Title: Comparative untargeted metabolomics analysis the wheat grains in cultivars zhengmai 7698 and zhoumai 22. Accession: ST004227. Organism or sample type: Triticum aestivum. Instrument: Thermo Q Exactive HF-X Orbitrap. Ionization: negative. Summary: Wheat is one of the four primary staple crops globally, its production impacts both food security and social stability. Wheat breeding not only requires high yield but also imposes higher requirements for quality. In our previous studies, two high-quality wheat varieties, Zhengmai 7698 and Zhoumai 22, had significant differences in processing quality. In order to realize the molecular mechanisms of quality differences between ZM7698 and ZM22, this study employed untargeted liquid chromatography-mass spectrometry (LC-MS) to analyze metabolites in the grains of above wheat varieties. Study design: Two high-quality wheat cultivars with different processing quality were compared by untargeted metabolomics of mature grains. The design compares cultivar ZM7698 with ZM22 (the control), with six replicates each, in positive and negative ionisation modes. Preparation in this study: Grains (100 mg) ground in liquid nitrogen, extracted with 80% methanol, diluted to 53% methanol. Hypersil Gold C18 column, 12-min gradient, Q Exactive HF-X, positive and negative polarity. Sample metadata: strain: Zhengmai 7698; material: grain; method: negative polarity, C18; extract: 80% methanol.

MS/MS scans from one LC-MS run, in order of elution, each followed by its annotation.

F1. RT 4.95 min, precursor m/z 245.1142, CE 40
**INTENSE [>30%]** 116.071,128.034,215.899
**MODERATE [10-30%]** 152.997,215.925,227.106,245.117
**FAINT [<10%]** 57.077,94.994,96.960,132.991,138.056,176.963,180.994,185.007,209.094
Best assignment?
Ion C10H17N2O5-, likely [M-H]- of C10H18N2O5; structure open. Class: Carboxylic acids and derivatives. Confidence 0.92.
Possible structures for C10H18N2O5 [M-H]- (probability): 30% gamma-glutamylvaline, CC(C)C(NC(=O)CCC(N)C(=O)O)C(=O)O; 18% 2-amino-5-[[(1S)-1-carboxybutyl]amino]-5-oxopentanoic acid, CCCC(NC(=O)CCC(N)C(=O)O)C(=O)O; 5% 4-amino-5-[[(1S)-1-carboxybutyl]amino]-5-oxopentanoic acid, CCCC(NC(=O)C(N)CCC(=O)O)C(=O)O; 47% none of these
Peak assignments: 116.071 C5H10NO2-; 128.034 C5H6NO3-; 138.056 C7H8NO2-

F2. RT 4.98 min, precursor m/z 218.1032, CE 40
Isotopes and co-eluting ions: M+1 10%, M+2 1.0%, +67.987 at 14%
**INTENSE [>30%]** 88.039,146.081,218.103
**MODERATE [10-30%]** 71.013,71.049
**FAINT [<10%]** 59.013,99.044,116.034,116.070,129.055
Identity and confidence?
[M-H]-, C9H17NO5, OC(=O)CCNC(=O)C(O)C(C)(C)CO, pantothenic acid [level 2]. Compound class: Organooxygen compounds.
Peak assignments: 59.013 C2H3O2- acetate or sugar cross-ring ion; 71.013 C3H3O2-; 71.049 C4H7O- (*C(C)(C)CO); 88.039 C3H6NO2-; 99.044 C5H7O2-; 116.034 C4H6NO3- (*C(=O)NCCC(=O)O); 116.070 C5H10NO2-; 129.055 C6H9O3- (*C(=O)C(O)C(C)(C)CO); 146.081 C6H12NO3- (*NC(=O)C(O)C(C)(C)CO); 218.103 C9H16NO5- precursor

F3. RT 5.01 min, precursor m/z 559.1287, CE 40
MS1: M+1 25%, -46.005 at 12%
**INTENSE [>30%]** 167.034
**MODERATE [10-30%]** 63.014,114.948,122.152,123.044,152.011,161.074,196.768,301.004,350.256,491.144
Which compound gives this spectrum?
The ion is C21H28NaO16-. Class: Tannins. This ion alone may not settle the call. Confidence 0.94.
Peak assignments: 123.044 C7H7O2-; 152.011 C7H4O4-•; 167.034 C8H7O4-; 301.004 C7H9O13-

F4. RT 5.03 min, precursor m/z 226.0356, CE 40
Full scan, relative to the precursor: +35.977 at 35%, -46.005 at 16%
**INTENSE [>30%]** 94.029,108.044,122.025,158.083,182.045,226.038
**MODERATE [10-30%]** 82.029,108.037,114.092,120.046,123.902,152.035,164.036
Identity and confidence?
The ion is C9H8NO6-. Confidence 0.94.
Peak assignments: 82.029 C4H4NO-; 94.029 C5H4NO-; 108.044 C6H6NO-; 182.045 C8H8NO4- loss of CO2

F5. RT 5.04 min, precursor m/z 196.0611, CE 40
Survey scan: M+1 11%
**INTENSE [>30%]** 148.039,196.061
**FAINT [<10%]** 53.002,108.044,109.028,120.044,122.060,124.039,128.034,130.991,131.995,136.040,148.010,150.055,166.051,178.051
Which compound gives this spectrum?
Ion C9H10NO4-, likely [M-H]- of C9H11NO4; structure open. Confidence 0.84.
Peak assignments: 120.044 C7H6NO- loss of C2H4O3; 136.040 C7H6NO2- loss of C2H4O2; 148.039 C8H6NO2- loss of CH4O2; 166.051 C8H8NO3- loss of CH2O; 178.051 C9H8NO3- loss of H2O; 196.061 C9H10NO4- precursor

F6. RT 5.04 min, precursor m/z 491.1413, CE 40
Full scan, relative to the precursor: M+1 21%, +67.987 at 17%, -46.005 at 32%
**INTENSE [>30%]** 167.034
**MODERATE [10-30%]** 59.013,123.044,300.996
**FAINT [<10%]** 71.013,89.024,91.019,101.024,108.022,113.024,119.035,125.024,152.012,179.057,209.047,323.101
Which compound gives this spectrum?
The ion is C20H27O14-. Class: Tannins. Confidence 1.00.
Peak assignments: 59.013 C2H3O2-; 71.013 C3H3O2-; 89.024 C3H5O3-; 101.024 C4H5O3-; 119.035 C4H7O4-; 123.044 C7H7O2-; 167.034 C8H7O4-

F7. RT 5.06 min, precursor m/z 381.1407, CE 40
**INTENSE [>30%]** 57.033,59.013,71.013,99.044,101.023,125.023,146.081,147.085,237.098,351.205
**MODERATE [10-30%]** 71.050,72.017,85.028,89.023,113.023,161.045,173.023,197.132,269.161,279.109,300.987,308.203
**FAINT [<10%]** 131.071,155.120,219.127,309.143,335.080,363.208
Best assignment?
The ion is C15H25O11-. Confidence 0.98.
Peak assignments: 57.033 C3H5O-; 59.013 C2H3O2-; 71.013 C3H3O2-; 71.050 C4H7O-; 85.028 C4H5O2-; 89.023 C3H5O3-; 99.044 C5H7O2-; 101.023 C4H5O3-; 113.023 C5H5O3-; 125.023 C6H5O3-; 131.071 C6H11O3-; 161.045 C6H9O5-

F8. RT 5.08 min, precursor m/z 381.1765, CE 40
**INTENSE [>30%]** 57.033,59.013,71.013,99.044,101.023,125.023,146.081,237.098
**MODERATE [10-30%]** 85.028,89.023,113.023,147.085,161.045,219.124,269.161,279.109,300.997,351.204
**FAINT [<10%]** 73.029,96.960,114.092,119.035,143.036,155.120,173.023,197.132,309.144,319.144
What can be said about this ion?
The ion is C16H29O10-. Confidence 0.91.
Peak assignments: 57.033 C3H5O-; 59.013 C2H3O2-; 71.013 C3H3O2-; 73.029 C3H5O2-; 85.028 C4H5O2-; 89.023 C3H5O3-; 99.044 C5H7O2-; 101.023 C4H5O3-; 113.023 C5H5O3-; 119.035 C4H7O4-; 125.023 C6H5O3-; 161.045 C6H9O5-; 197.132 C15H17-

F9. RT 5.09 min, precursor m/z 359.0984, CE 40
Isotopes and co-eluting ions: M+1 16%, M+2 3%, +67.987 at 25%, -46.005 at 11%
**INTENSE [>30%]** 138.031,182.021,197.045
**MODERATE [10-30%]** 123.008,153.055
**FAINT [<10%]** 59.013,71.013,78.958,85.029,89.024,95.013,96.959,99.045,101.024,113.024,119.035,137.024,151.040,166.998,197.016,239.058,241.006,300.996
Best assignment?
The ion is C15H19O10-. Confidence 1.00.
Peak assignments: 138.031 C7H6O3-•; 153.055 C8H9O3-; 182.021 C8H6O5-•; 197.045 C9H9O5-

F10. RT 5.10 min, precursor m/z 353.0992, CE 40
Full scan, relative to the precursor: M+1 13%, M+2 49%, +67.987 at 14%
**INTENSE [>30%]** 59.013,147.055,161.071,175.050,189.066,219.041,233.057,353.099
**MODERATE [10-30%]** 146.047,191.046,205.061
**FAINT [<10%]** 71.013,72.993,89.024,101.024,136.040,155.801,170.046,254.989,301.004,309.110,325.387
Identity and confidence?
Ion C15H17N2O8-, likely [M-H]- of C15H18N2O8; structure open. Class: Diazanaphthalenes. Confidence 0.91.
Peak assignments: 59.013 C2H3O2-; 71.013 C3H3O2-; 72.993 C2HO3-; 89.024 C3H5O3-; 101.024 C4H5O3-; 146.047 C8H6N2O-•; 147.055 C8H7N2O-; 161.071 C9H9N2O-; 175.050 C9H7N2O2-; 189.066 C10H9N2O2-; 191.046 C9H7N2O3-; 205.061 C10H9N2O3-; 353.099 C15H17N2O8- precursor

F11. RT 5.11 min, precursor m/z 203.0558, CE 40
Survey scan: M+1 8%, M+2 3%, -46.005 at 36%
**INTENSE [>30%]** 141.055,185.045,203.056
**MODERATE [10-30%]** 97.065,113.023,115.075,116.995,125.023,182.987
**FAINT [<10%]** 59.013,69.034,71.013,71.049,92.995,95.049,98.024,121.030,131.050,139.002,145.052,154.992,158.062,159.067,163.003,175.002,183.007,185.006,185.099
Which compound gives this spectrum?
The ion is C8H11O6-. Confidence 1.00.
Peak assignments: 59.013 C2H3O2-; 71.013 C3H3O2-; 95.049 C6H7O-; 97.065 C6H9O-; 113.023 C5H5O3- loss of C3H6O3; 115.075 C6H11O2- loss of C2O4; 125.023 C6H5O3- loss of C2H6O3; 141.055 C7H9O3- loss of CH2O3; 185.045 C8H9O5- loss of H2O; 203.056 C8H11O6- precursor

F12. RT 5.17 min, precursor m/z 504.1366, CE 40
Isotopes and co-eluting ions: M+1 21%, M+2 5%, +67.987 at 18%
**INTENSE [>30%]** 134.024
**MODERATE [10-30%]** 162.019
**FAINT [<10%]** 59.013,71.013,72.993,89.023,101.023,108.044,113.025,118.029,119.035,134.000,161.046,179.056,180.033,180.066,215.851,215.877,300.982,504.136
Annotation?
[M-H]- of C20H27NO14: DIBOA + O-Hex-Hex, O=C1C(OC2OC(CO)C(OC3OC(CO)C(O)C(O)C3O)C(O)C2O)Oc2ccccc2N1O, or an isomer much like it. Class: Benzoxazines. Confidence 0.97.
Possible structures for C20H27NO14 [M-H]- (probability): 13% DIBOA + O-Hex-Hex, O=C1C(OC2OC(CO)C(OC3OC(CO)C(O)C(O)C3O)C(O)C2O)Oc2ccccc2N1O; 6% O=C1C(OC2OC(CO)C(O)C(OC3OC(CO)C(O)C(O)C3O)C2O)Oc2ccccc2N1O (in silico); 81% none of these
Peak assignments: 59.013 C2H3O2-; 89.023 C3H5O3-; 108.044 C6H6NO-; 134.024 C7H4NO2-; 180.066 C9H10NO3-; 504.136 C20H26NO14- precursor

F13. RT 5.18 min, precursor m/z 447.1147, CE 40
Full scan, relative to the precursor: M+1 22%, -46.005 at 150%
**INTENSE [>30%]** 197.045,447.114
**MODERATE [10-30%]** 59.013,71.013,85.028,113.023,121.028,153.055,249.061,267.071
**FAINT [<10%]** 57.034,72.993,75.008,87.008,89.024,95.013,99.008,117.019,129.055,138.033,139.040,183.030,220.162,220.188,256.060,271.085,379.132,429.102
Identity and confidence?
The ion is C18H23O13-. Class: Tannins. Confidence 1.00.
Peak assignments: 57.034 C3H5O-; 59.013 C2H3O2-; 71.013 C3H3O2-; 72.993 C2HO3-; 75.008 C2H3O3-; 85.028 C4H5O2-; 87.008 C3H3O3-; 89.024 C3H5O3-; 95.013 C5H3O2-; 99.008 C4H3O3-; 113.023 C5H5O3-; 117.019 C4H5O4-; 121.028 C7H5O2-; 129.055 C6H9O3-; 153.055 C8H9O3-; 183.030 C8H7O5-; 197.045 C9H9O5-; 429.102 C18H21O12- loss of H2O; 447.114 C18H23O13- precursor

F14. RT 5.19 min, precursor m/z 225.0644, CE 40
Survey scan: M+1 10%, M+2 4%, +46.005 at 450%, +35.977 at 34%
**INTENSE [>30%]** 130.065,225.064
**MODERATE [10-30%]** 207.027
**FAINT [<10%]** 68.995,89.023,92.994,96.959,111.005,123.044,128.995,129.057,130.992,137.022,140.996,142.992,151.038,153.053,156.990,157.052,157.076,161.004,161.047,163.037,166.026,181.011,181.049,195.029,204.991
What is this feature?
The ion is C11H10N2NaO2-. Class: Indoles and derivatives. This ion alone may not settle the call. Confidence 0.98.
Peak assignments: 92.994 C3H2NaO2-; 123.044 C7H7O2-; 129.057 C9H7N-•; 130.065 C9H8N- loss of C2H2NNaO2; 157.076 C10H9N2- loss of CHNaO2; 161.047 C9H7NO2-•; 166.026 C9H5NNaO- loss of C2H5NO; 225.064 C11H10N2NaO2- precursor

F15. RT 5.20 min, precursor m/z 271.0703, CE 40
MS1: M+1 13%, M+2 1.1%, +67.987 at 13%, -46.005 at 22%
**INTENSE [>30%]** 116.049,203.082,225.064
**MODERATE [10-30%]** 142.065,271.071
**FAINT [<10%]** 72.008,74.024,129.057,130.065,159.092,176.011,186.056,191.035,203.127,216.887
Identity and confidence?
The ion is C12H12N2NaO4-. This ion alone may not settle the call. Confidence 0.98.
Peak assignments: 72.008 C2H2NO2-; 74.024 C2H4NO2-; 116.049 C8H6N-; 130.065 C9H8N-; 142.065 C10H8N-; 159.092 C10H11N2-; 203.082 C11H11N2O2- loss of CHNaO2; 271.071 C12H12N2NaO4- precursor

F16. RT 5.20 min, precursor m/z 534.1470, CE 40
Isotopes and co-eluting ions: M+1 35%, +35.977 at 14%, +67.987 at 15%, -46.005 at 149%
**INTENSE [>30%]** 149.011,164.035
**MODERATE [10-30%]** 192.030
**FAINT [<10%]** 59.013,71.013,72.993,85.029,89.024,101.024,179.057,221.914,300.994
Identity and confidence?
The ion is C21H28NO15-. Class: Benzoxazines. Confidence 1.00.
Peak assignments: 59.013 C2H3O2-; 71.013 C3H3O2-; 89.024 C3H5O3-; 101.024 C4H5O3-; 164.035 C8H6NO3-; 192.030 C9H6NO4-

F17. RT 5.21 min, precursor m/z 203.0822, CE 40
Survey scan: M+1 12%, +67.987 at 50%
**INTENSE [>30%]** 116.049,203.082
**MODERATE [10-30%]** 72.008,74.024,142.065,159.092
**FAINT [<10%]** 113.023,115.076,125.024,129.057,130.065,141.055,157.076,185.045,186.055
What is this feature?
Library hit: Tryptophan; C11H12N2O2; [M-H]-; NC(Cc1c[nH]c2ccccc12)C(=O)O. (Indoles and derivatives) Co-elutes with F15, which gives this ion as a fragment: possibly formed in the source.
Peak assignments: 72.008 C2H2NO2-; 74.024 C2H4NO2- glycinate; 116.049 C8H6N- (*c1c[nH]c2ccccc12); 130.065 C9H8N- (*Cc1c[nH]c2ccccc12); 142.065 C10H8N- loss of CH3NO2; 157.076 C10H9N2- loss of CH2O2; 159.092 C10H11N2- loss of CO2; 186.055 C11H8NO2- loss of NH3; 203.082 C11H11N2O2- precursor

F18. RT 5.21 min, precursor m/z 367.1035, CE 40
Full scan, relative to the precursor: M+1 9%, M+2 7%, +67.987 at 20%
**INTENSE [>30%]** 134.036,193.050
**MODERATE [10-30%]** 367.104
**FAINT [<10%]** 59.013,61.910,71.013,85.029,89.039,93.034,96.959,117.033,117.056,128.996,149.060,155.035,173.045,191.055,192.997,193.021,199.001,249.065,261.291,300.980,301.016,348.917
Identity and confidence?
Putatively 3-O-Feruloylquinic acid (C17H20O9, [M-H]-): COc1cc(C=CC(=O)OC2CC(O)(C(=O)O)CC(O)C2O)ccc1O.
Peak assignments: 89.039 C7H5-; 93.034 C6H5O-; 117.033 C8H5O-; 134.036 C8H6O2-•; 149.060 C9H9O2- (*C=Cc1ccc(O)c(OC)c1); 173.045 C7H9O5- (*C1CC(O)(C(=O)O)CC(O)C1O); 191.055 C7H11O6- quinate; 193.050 C10H9O4- (*OC(=O)C=Cc1ccc(O)c(OC)c1); 367.104 C17H19O9- precursor

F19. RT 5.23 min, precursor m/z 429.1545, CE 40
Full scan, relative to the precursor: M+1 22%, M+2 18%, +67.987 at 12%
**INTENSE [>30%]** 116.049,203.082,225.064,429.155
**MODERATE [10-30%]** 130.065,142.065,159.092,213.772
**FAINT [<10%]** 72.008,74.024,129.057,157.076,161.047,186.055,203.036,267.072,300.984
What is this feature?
Tryptophan, C11H12N2O2, [2M+Na-2H]-, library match (level 2). SMILES NC(Cc1c[nH]c2ccccc12)C(=O)O.
Peak assignments: 72.008 C2H2NO2-; 116.049 C8H6N- (*c1c[nH]c2ccccc12); 130.065 C9H8N- (*Cc1c[nH]c2ccccc12); 142.065 C10H8N-; 159.092 C10H11N2- (*C(N)Cc1c[nH]c2ccccc12); 429.155 C22H22N4NaO4- precursor

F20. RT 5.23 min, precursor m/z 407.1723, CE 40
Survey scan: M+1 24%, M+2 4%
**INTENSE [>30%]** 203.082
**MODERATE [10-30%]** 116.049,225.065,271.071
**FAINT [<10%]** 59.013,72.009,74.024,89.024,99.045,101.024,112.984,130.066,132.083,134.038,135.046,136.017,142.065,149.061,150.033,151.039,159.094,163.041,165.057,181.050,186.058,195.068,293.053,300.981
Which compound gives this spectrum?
The ion is C22H23N4O4-. Confidence 0.99.
Peak assignments: 59.013 C2H3O2-; 72.009 C2H2NO2-; 74.024 C2H4NO2-; 116.049 C8H6N-; 142.065 C10H8N-; 151.039 C8H7O3-; 203.082 C11H11N2O2-; 225.065 C13H9N2O2-; 271.071 C14H11N2O4-

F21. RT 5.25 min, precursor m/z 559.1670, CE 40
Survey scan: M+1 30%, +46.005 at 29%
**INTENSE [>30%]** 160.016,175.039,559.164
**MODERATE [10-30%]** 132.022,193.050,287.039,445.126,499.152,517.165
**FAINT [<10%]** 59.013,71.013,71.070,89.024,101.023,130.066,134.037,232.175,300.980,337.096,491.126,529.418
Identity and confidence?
Ion C24H31O15-, likely [M-H]- of C24H32O15; structure open. Class: Cinnamic acids and derivatives. Confidence 0.99.
Peak assignments: 59.013 C2H3O2-; 71.013 C3H3O2-; 89.024 C3H5O3-; 175.039 C10H7O3-; 193.050 C10H9O4-; 287.039 C11H11O9-; 337.096 C9H21O13-; 559.164 C24H31O15- precursor

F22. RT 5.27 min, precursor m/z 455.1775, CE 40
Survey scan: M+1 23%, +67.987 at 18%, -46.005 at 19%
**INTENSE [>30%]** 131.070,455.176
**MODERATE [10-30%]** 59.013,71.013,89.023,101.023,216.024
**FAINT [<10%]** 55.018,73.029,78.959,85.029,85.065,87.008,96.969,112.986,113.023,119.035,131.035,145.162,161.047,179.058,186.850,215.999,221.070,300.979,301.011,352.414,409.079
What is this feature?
The ion is C18H31O13-. Confidence 0.98.
Peak assignments: 55.018 C3H3O-; 59.013 C2H3O2-; 71.013 C3H3O2-; 73.029 C3H5O2-; 85.029 C4H5O2-; 85.065 C5H9O-; 87.008 C3H3O3-; 89.023 C3H5O3-; 101.023 C4H5O3-; 113.023 C5H5O3-; 119.035 C4H7O4-; 131.070 C6H11O3-; 455.176 C18H31O13- precursor
